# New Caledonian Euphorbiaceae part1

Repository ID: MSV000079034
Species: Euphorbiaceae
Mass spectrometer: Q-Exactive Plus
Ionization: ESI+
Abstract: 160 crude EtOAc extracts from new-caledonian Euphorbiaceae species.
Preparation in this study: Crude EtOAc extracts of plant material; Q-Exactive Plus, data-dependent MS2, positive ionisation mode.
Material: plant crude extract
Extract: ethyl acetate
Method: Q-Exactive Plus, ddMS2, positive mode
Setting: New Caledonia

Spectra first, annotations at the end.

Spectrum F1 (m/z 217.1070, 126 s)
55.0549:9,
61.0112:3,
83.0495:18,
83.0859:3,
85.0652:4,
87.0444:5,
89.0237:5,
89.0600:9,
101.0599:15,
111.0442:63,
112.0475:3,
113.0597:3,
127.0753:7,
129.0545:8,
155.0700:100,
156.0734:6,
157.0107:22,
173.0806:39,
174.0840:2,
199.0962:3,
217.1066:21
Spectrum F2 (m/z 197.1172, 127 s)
63.9970:7,
91.0547:3 = C7H7+,
93.0701:13 = C7H9+,
95.0497:3 = C6H7O+,
105.0698:5 = C8H9+,
107.0856:43 = C8H11+,
108.0888:3,
109.0653:3 = C7H9O+,
109.1013:4 = C8H13+,
119.0854:4 = C9H11+,
121.0646:5 = C8H9O+,
133.1010:41,
135.1166:51,
136.1195:5,
137.0597:4 = C8H9O2+,
137.0960:5 = C9H13O+,
151.1114:6 = C10H15O+,
161.0957:32 = C11H13O+,
162.0994:2,
179.1063:100 = C11H15O2+,
180.1098:7,
197.1168:41 = C11H17O3+ (precursor)
Spectrum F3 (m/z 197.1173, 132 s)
93.0701:12 = C7H9+,
105.0702:9 = C8H9+,
107.0857:100 = C8H11+,
108.0889:5,
109.1014:7 = C8H13+,
113.0599:6 = C6H9O2+,
119.0855:14 = C9H11+,
121.1012:15,
133.1011:56,
134.9562:5,
135.1167:18,
137.0595:6 = C8H9O2+,
137.0958:8 = C9H13O+,
139.0751:5,
149.0960:11,
150.9507:5,
151.1116:25 = C10H15O+,
161.0959:31 = C11H13O+,
167.1065:28,
179.1065:74 = C11H15O2+,
180.1098:7,
197.1170:54 = C11H17O3+ (precursor)
Spectrum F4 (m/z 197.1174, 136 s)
91.0545:2 = C7H7+,
93.0703:12 = C7H9+,
95.0494:2 = C6H7O+,
105.0701:4 = C8H9+,
107.0858:44 = C8H11+,
108.0892:4,
109.0653:2 = C7H9O+,
109.1014:3 = C8H13+,
119.0856:4 = C9H11+,
121.0650:4 = C8H9O+,
133.1012:40,
134.1044:3,
135.1168:54,
136.1199:4,
137.0597:2 = C8H9O2+,
137.0961:4 = C9H13O+,
151.1115:6 = C10H15O+,
161.0960:33 = C11H13O+,
162.0996:3,
179.1066:100 = C11H15O2+,
180.1100:9,
197.1172:47 = C11H17O3+ (precursor)
Spectrum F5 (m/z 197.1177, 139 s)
63.9763:2,
63.9804:3,
91.0546:2 = C7H7+,
93.0703:10 = C7H9+,
95.0498:3 = C6H7O+,
105.0704:4 = C8H9+,
107.0859:40 = C8H11+,
108.0891:2,
109.1016:2 = C8H13+,
119.0858:4 = C9H11+,
121.0649:5 = C8H9O+,
133.1014:35,
135.1170:52,
136.1203:4,
137.0600:2 = C8H9O2+,
137.0960:4 = C9H13O+,
151.1119:6 = C10H15O+,
161.0962:30 = C11H13O+,
162.0996:3,
179.1068:100 = C11H15O2+,
180.1101:8,
197.1174:49 = C11H17O3+ (precursor)
Spectrum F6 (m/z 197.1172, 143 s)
91.0546:3 = C7H7+,
93.0702:11 = C7H9+,
95.0495:4 = C6H7O+,
105.0700:4 = C8H9+,
107.0857:39 = C8H11+,
109.0650:3 = C7H9O+,
109.1012:3 = C8H13+,
114.0914:16,
119.0855:4 = C9H11+,
121.0647:5 = C8H9O+,
133.1011:36,
134.1042:3,
135.1167:52,
136.1201:4,
137.0593:3 = C8H9O2+,
137.0959:5 = C9H13O+,
151.1117:6 = C10H15O+,
161.0959:31 = C11H13O+,
162.0993:3,
179.1064:100 = C11H15O2+,
180.1099:9,
197.1170:46 = C11H17O3+ (precursor)
Spectrum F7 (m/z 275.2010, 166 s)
55.0549:16 = C4H7+,
67.0548:16 = C5H7+,
69.0704:17 = C5H9+,
79.0546:11 = C6H7+,
81.0704:22 = C6H9+,
83.0860:12 = C6H11+,
91.0546:36 = C7H7+,
93.0703:22 = C7H9+,
95.0859:25 = C7H11+,
105.0701:73 = C8H9+,
107.0857:25 = C8H11+,
109.1014:13 = C8H13+,
119.0856:67 = C9H11+,
121.1012:13,
131.0854:17 = C10H11+,
133.1011:92,
145.1010:22,
147.1167:83,
159.1167:20,
161.1322:18 = C12H17+,
257.1897:10 = C18H25O+,
275.2003:100 = C18H27O2+ (precursor)
Spectrum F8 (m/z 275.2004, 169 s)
55.0548:16 = C4H7+,
67.0547:16 = C5H7+,
69.0704:19 = C5H9+,
79.0546:13 = C6H7+,
81.0702:23 = C6H9+,
83.0858:11 = C6H11+,
91.0545:35 = C7H7+,
93.0702:19 = C7H9+,
95.0857:25 = C7H11+,
105.0700:71 = C8H9+,
107.0856:22 = C8H11+,
109.1012:13 = C8H13+,
119.0855:68 = C9H11+,
121.1010:13,
131.0854:15 = C10H11+,
133.1010:92,
145.1009:25,
147.1165:86,
159.1166:22,
161.1320:17 = C12H17+,
257.1893:13 = C18H25O+,
275.1999:100 = C18H27O2+ (precursor)
Spectrum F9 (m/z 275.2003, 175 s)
55.0548:14 = C4H7+,
67.0548:16 = C5H7+,
69.0704:19 = C5H9+,
79.0546:15 = C6H7+,
81.0702:26 = C6H9+,
83.0857:14 = C6H11+,
91.0545:34 = C7H7+,
93.0702:25 = C7H9+,
95.0857:26 = C7H11+,
105.0700:66 = C8H9+,
107.0855:25 = C8H11+,
109.1012:12 = C8H13+,
119.0854:57 = C9H11+,
121.1011:16,
131.0853:24 = C10H11+,
133.1010:77,
145.1006:25,
147.1165:83,
159.1165:22,
161.1320:23 = C12H17+,
257.1898:16 = C18H25O+,
275.1998:100 = C18H27O2+ (precursor)
Spectrum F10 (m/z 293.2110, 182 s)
67.0547:33 = C5H7+,
69.0703:21 = C5H9+,
81.0703:55 = C6H9+,
91.0544:28 = C7H7+,
93.0701:38 = C7H9+,
95.0858:56 = C7H11+,
105.0700:62 = C8H9+,
107.0856:60 = C8H11+,
109.0649:29 = C7H9O+,
109.1012:33 = C8H13+,
119.0856:44 = C9H11+,
121.1011:33,
123.0804:33 = C8H11O+,
131.0854:33 = C10H11+,
133.1010:52,
135.1168:22,
145.1008:38,
147.1166:40,
149.0958:29 = C10H13O+,
151.1114:22 = C10H15O+,
159.1163:24,
275.2000:100 = C18H27O2+
Spectrum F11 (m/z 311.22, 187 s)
55.0549:23 = C4H7+,
57.0342:19,
67.0547:38 = C5H7+,
69.0704:25 = C5H9+,
81.0703:55 = C6H9+,
83.0860:23 = C6H11+,
91.0544:33 = C7H7+,
93.0702:40 = C7H9+,
95.0858:47 = C7H11+,
97.1013:21 = C7H13+,
99.0806:89 = C6H11O+,
105.0700:28 = C8H9+,
107.0857:61 = C8H11+,
109.1013:80 = C8H13+,
119.0854:33 = C9H11+,
121.1012:26,
123.1170:19 = C9H15+,
133.1010:100,
145.1012:20,
151.1115:51 = C10H15O+,
275.2002:23,
292.1985:34
Spectrum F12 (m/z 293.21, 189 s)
55.0549:36 = C4H7+,
67.0549:34 = C5H7+,
79.0547:41 = C6H7+,
81.0703:94 = C6H9+,
91.0546:38 = C7H7+,
93.0702:63 = C7H9+,
95.0859:73 = C7H11+,
97.1014:36 = C7H13+,
105.0702:60 = C8H9+,
107.0858:100 = C8H11+,
109.0648:43 = C7H9O+,
109.1014:51 = C8H13+,
119.0856:70 = C9H11+,
121.1012:58,
123.0807:39 = C8H11O+,
125.0960:61 = C8H13O+,
131.0854:39 = C10H11+,
133.1013:51,
145.1009:41,
147.1165:40,
149.0961:50 = C10H13O+,
275.2002:70 = C18H27O2+
Spectrum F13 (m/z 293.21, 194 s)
64.0627:42,
67.0547:56 = C5H7+,
79.0546:42 = C6H7+,
81.0702:95 = C6H9+,
93.0701:70 = C7H9+,
95.0858:99 = C7H11+,
105.0701:53 = C8H9+,
107.0857:100 = C8H11+,
109.0649:43 = C7H9O+,
109.1013:53 = C8H13+,
119.0855:58 = C9H11+,
121.1010:53,
123.0804:43 = C8H11O+,
125.0958:40 = C8H13O+,
131.0854:33 = C10H11+,
133.1010:56,
145.1012:45,
147.1167:49,
149.0957:42 = C10H13O+,
159.1163:37,
229.1587:38,
275.2002:61 = C18H27O2+
Spectrum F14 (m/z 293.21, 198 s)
67.0548:40 = C5H7+,
69.0340:30 = C4H5O+,
69.0704:36 = C5H9+,
79.0546:40 = C6H7+,
81.0703:78 = C6H9+,
91.0545:29 = C7H7+,
93.0702:68 = C7H9+,
95.0858:84 = C7H11+,
105.0700:47 = C8H9+,
107.0857:100 = C8H11+,
109.0650:31 = C7H9O+,
109.1013:47 = C8H13+,
119.0857:58 = C9H11+,
121.1011:50,
123.0803:39 = C8H11O+,
125.0961:37 = C8H13O+,
133.1011:48,
135.1168:27,
145.1013:37,
147.1166:45,
149.0959:54 = C10H13O+,
275.2000:66 = C18H27O2+
Spectrum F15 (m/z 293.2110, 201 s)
55.0550:38 = C4H7+,
67.0548:56 = C5H7+,
69.0704:38 = C5H9+,
79.0547:40 = C6H7+,
81.0704:100 = C6H9+,
83.0859:42 = C6H11+,
91.0546:35 = C7H7+,
93.0702:51 = C7H9+,
95.0860:53 = C7H11+,
97.1015:35 = C7H13+,
105.0702:45 = C8H9+,
107.0858:76 = C8H11+,
109.0649:36 = C7H9O+,
109.1014:34 = C8H13+,
119.0856:43 = C9H11+,
121.1013:41,
125.0961:32 = C8H13O+,
133.1012:57,
145.1008:33,
147.1167:39,
149.0961:47 = C10H13O+,
275.2003:70 = C18H27O2+
Spectrum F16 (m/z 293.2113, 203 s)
55.0550:31 = C4H7+,
67.0549:58 = C5H7+,
69.0705:37 = C5H9+,
79.0547:38 = C6H7+,
81.0704:100 = C6H9+,
83.0860:37 = C6H11+,
91.0547:39 = C7H7+,
93.0703:51 = C7H9+,
95.0496:32 = C6H7O+,
95.0859:59 = C7H11+,
97.0652:28 = C6H9O+,
97.1015:31 = C7H13+,
105.0702:52 = C8H9+,
107.0859:70 = C8H11+,
109.0651:39 = C7H9O+,
109.1014:38 = C8H13+,
119.0857:50 = C9H11+,
121.1013:34,
133.1013:48,
147.1168:36,
149.0962:33 = C10H13O+,
275.2006:59 = C18H27O2+
Spectrum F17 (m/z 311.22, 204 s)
55.0549:33 = C4H7+,
67.0548:72 = C5H7+,
69.0705:59 = C5H9+,
79.0547:46 = C6H7+,
81.0703:100 = C6H9+,
83.0497:29 = C5H7O+,
83.0860:40 = C6H11+,
93.0702:68 = C7H9+,
95.0859:75 = C7H11+,
97.0650:29 = C6H9O+,
97.1014:66 = C7H13+,
98.0968:73,
105.0699:37 = C8H9+,
107.0857:75 = C8H11+,
109.1012:74 = C8H13+,
111.0804:34 = C7H11O+,
119.0857:45 = C9H11+,
121.1013:58,
125.0962:61 = C8H13O+,
133.1011:40,
135.1161:33,
275.1996:37
Spectrum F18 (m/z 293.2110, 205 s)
55.0549:40 = C4H7+,
67.0548:60 = C5H7+,
69.0704:40 = C5H9+,
79.0546:45 = C6H7+,
81.0703:100 = C6H9+,
91.0546:36 = C7H7+,
93.0701:61 = C7H9+,
95.0858:63 = C7H11+,
97.1015:38 = C7H13+,
105.0701:58 = C8H9+,
107.0857:76 = C8H11+,
109.0651:35 = C7H9O+,
109.1012:45 = C8H13+,
119.0856:63 = C9H11+,
121.1011:47,
125.0958:35 = C8H13O+,
133.1011:58,
145.1008:36,
147.1167:36,
149.0959:37 = C10H13O+,
159.1166:34,
275.2002:80 = C18H27O2+
Spectrum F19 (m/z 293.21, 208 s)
55.0549:42 = C4H7+,
67.0548:79 = C5H7+,
69.0705:57 = C5H9+,
79.0547:60 = C6H7+,
81.0703:100 = C6H9+,
83.0859:45 = C6H11+,
91.0545:42 = C7H7+,
93.0702:88 = C7H9+,
95.0859:77 = C7H11+,
105.0701:63 = C8H9+,
107.0857:97 = C8H11+,
109.0648:39 = C7H9O+,
109.1012:51 = C8H13+,
119.0855:63 = C9H11+,
121.1013:53,
131.0855:41 = C10H11+,
133.1012:49,
135.1168:61,
145.1011:46,
147.1166:53,
149.0958:40 = C10H13O+,
275.2004:70 = C18H27O2+
Spectrum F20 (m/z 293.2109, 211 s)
67.0548:57 = C5H7+,
69.0704:36 = C5H9+,
79.0547:42 = C6H7+,
81.0703:100 = C6H9+,
83.0858:34 = C6H11+,
91.0545:39 = C7H7+,
93.0701:64 = C7H9+,
95.0494:43 = C6H7O+,
95.0858:62 = C7H11+,
105.0701:54 = C8H9+,
107.0857:81 = C8H11+,
109.0649:37 = C7H9O+,
109.1013:39 = C8H13+,
119.0855:57 = C9H11+,
121.1012:42,
131.0854:43 = C10H11+,
133.1011:50,
145.1009:35,
147.1165:50,
149.0961:35 = C10H13O+,
275.2000:60 = C18H27O2+,
293.2131:36 = C18H29O3+ (precursor)
Spectrum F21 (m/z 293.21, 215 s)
55.0549:39 = C4H7+,
67.0549:48 = C5H7+,
69.0703:40 = C5H9+,
79.0547:40 = C6H7+,
81.0703:100 = C6H9+,
83.0860:39 = C6H11+,
93.0702:61 = C7H9+,
95.0495:42 = C6H7O+,
95.0859:62 = C7H11+,
97.1015:39 = C7H13+,
105.0701:50 = C8H9+,
107.0858:70 = C8H11+,
109.0650:67 = C7H9O+,
109.1013:41 = C8H13+,
119.0856:46 = C9H11+,
121.1011:46,
123.0804:40 = C8H11O+,
133.1011:54,
147.1167:44,
149.0960:40 = C10H13O+,
233.1519:42,
275.2004:59 = C18H27O2+
Spectrum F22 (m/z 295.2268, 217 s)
55.0185:46,
55.0549:40 = C4H7+,
67.0548:84 = C5H7+,
69.0704:66 = C5H9+,
71.0861:64 = C5H11+,
79.0546:43 = C6H7+,
81.0703:100 = C6H9+,
83.0860:58 = C6H11+,
93.0702:77 = C7H9+,
95.0858:91 = C7H11+,
97.0651:47 = C6H9O+,
107.0858:63 = C8H11+,
109.1013:53 = C8H13+,
111.0806:72,
121.1012:48,
123.0805:35 = C8H11O+,
133.1013:48,
137.0960:37 = C9H13O+,
147.1166:45,
151.1114:51 = C10H15O+,
165.1277:41 = C11H17O+,
277.2155:46 = C18H29O2+
Spectrum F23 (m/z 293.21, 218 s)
55.0549:30 = C4H7+,
67.0548:49 = C5H7+,
69.0705:46 = C5H9+,
79.0546:34 = C6H7+,
81.0703:100 = C6H9+,
83.0859:37 = C6H11+,
91.0546:34 = C7H7+,
93.0702:52 = C7H9+,
95.0493:38 = C6H7O+,
95.0858:58 = C7H11+,
105.0701:36 = C8H9+,
107.0858:71 = C8H11+,
109.0650:41 = C7H9O+,
109.1013:30 = C8H13+,
119.0857:46 = C9H11+,
121.1012:37,
123.0804:31 = C8H11O+,
133.1012:38,
147.1167:44,
149.0957:37 = C10H13O+,
275.2002:60 = C18H27O2+,
293.2107:36 = C18H29O3+ (precursor)
Spectrum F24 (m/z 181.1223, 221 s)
59.0498:2 = C3H7O+,
69.0703:1 = C5H9+,
79.0547:1 = C6H7+,
81.0703:4 = C6H9+,
93.0702:4 = C7H9+,
95.0858:9 = C7H11+,
107.0857:13 = C8H11+,
109.1014:1 = C8H13+,
119.0857:2 = C9H11+,
121.0650:1 = C8H9O+,
121.1012:9,
123.0805:3 = C8H11O+,
125.0598:2 = C7H9O2+,
135.1168:32,
136.1201:2,
137.1323:1 = C10H17+,
139.0752:6 = C8H11O2+,
145.1010:6,
153.1273:2 = C10H17O+,
163.1116:25 = C11H15O+,
164.1150:2,
181.1221:100 = C11H17O2+ (precursor)
Spectrum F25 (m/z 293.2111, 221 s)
67.0548:34 = C5H7+,
69.0705:27 = C5H9+,
79.0547:33 = C6H7+,
81.0703:100 = C6H9+,
83.0860:32 = C6H11+,
93.0702:45 = C7H9+,
95.0497:26 = C6H7O+,
95.0859:41 = C7H11+,
105.0701:34 = C8H9+,
107.0858:43 = C8H11+,
109.0650:49 = C7H9O+,
109.1012:31 = C8H13+,
119.0857:35 = C9H11+,
121.1012:36,
131.0857:26 = C10H11+,
133.1011:43,
145.1014:24,
147.1167:31,
149.0959:24 = C10H13O+,
151.1116:23 = C10H15O+,
159.1169:23,
275.2001:47 = C18H27O2+

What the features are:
F1 (217.1070): Not annotated.
F2 (197.1172): Level 2: Loliolide | C11H16O3 | [M+H]+ | CC1(C)CC(O)CC2(C)OC(=O)C=C12. Class: Organoheterocyclic compounds > Benzofurans.
F3 (197.1173): Tentative: Loliolide (C11H16O3, [M+H]+), C1(=O)C=C2C(C)(C)CC(O)CC2(C)O1, or a close isomer. Class: Organoheterocyclic compounds > Benzofurans.
F4 (197.1174): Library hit: Loliolide; C11H16O3; [M+H]+; CC1(C)CC(O)CC2(C)OC(=O)C=C12. Class: Benzofurans.
F5 (197.1177): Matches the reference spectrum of Loliolide. Formula C11H16O3, ion [M+H]+, structure CC1(C)CC(O)CC2(C)OC(=O)C=C12. Class: Benzofurans.
F6 (197.1172): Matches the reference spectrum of Loliolide. Formula C11H16O3, ion [M+H]+, structure C1(=O)C=C2C(C)(C)CC(O)CC2(C)O1. Compound class: Benzofurans.
F7 (275.2010): C18H28O3, seen as [M+H-H2O]+: FA 18:4;O. (fatty acid)
F8 (275.2004): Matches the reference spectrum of FA 18:4;O: C18H28O3, ion [M+H-H2O]+. Class: fatty acid.
F9 (275.2003): C18H28O3, seen as [M+H-H2O]+: FA 18:4;O. Compound class: fatty acid.
F10 (293.2110): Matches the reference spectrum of FA 18:2;O3: C18H32O5, ion [M+H-2H2O]+. Compound class: fatty acid.
F11 (311.2200): Tentative: Sterebin A (C18H30O4, [M+H]+), C1(C)(O)C(O)C(O)C2C(C)(C)CCCC2(C)C1C=CC(C)=O, or a close isomer. Class: Lipids and lipid-like molecules / Prenol lipids.
F12 (293.2100): C18H30O4, seen as [M+H-H2O]+: FA 18:3;O2. Class: fatty acid.
F13 (293.2100): C18H30O4, seen as [M+H-H2O]+: FA 18:3;O2. Compound class: fatty acid.
F14 (293.2100): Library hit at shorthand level: FA 18:3;O2 | C18H30O4 | [M+H-H2O]+. Only the carbons, unsaturation and extra oxygens of the chain are known. (fatty acid)
F15 (293.2110): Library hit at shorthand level: FA 18:2;O3 | C18H32O5 | [M+H-2H2O]+. Class: fatty acid.
F16 (293.2113): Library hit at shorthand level: FA 18:3;O2 | C18H30O4 | [M+H-H2O]+. Class: fatty acid.
F17 (311.2200): [M+H]+, C18H30O4, CC(=O)C=CC1C(C)(O)C(O)C(O)C2C(C)(C)CCCC21C, Sterebin A [level 2]. (Lipids and lipid-like molecules / Prenol lipids)
F18 (293.2110): Lipid FA 18:2;O3 (C18H32O5, [M+H-2H2O]+), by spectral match. Compound class: fatty acid.
F19 (293.2100): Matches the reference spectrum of FA 18:3;O2: C18H30O4, ion [M+H-H2O]+. Class: fatty acid.
F20 (293.2109): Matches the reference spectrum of FA 18:3;O2: C18H30O4, ion [M+H-H2O]+. Belongs to fatty acid.
F21 (293.2100): FA 18:3;O2, C18H30O4, [M+H-H2O]+ (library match). Only the carbons, unsaturation and extra oxygens of the chain are known. (fatty acid)
F22 (295.2268): [M+H]+ of FA 18:3;O, C18H30O3; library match, given at the level the spectrum supports. Only the carbons, unsaturation and extra oxygens of the chain are known. (fatty acid)
F23 (293.2100): C18H30O4, seen as [M+H-H2O]+: FA 18:3;O2. Class: fatty acid.
F24 (181.1223): Neutral formula C11H16O2 ([M+H]+); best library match Dihydroactinidiolide, SMILES CC1(C)CCCC2(C)OC(=O)C=C12. Compound class: Organoheterocyclic compounds / Benzofurans.
F25 (293.2111): [M+H-2H2O]+ of FA 18:2;O3, C18H32O5; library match, given at the level the spectrum supports. Belongs to fatty acid.
